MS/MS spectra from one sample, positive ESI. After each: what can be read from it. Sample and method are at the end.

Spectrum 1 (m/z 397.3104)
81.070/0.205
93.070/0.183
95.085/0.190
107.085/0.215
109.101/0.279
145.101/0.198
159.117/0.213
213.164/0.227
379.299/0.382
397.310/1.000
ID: Ion formula C27H41O2+; adduct and structure open. Likely class: Steroids and steroid derivatives. (p = 1.00). Eluted at 284 s.
Peaks:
m/z 81.070 C6H9+
m/z 93.070 C7H9+
m/z 95.085 C7H11+
m/z 107.085 C8H11+
m/z 109.101 C8H13+
m/z 145.101 C11H13+
m/z 159.117 C12H15+
m/z 213.164 C16H21+
m/z 379.299 C27H39O+ (H2O lost)
m/z 397.310 precursor

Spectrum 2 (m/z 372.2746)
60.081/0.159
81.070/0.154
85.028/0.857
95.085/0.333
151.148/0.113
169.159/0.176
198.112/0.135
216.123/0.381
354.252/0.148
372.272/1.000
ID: [M+H]+ of CAR 13:1;O, C20H37NO5 (rule-based lipid annotation). Only the carbons, unsaturation and extra oxygens of the chain are known. Eluted at 284 s.
Peaks:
m/z 60.081 C3H10N+
m/z 81.070 C6H9+
m/z 85.028 C4H5O2+
m/z 95.085 C7H11+
m/z 151.148 C11H19+
m/z 169.159 C11H21O+
m/z 198.112 C10H16NO3+
m/z 216.123 C10H18NO4+
m/z 372.272 precursor

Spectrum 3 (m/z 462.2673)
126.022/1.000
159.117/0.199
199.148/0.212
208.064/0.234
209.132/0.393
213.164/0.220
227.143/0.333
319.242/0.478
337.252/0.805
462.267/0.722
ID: Best ion formula, uncertain: C26H40NO4S+. (p = 0.64). Eluted at 283 s.
Peaks:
m/z 126.022 C2H8NO3S+
m/z 159.117 C12H15+
m/z 199.148 C15H19+
m/z 208.064 C7H14NO4S+
m/z 209.132 C16H17+
m/z 213.164 C16H21+
m/z 227.143 C16H19O+
m/z 319.242 C24H31+
m/z 337.252 C24H33O+
m/z 462.267 precursor

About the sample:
Source given for the study: environmental samples
Acquired on: Q Exactive
Method: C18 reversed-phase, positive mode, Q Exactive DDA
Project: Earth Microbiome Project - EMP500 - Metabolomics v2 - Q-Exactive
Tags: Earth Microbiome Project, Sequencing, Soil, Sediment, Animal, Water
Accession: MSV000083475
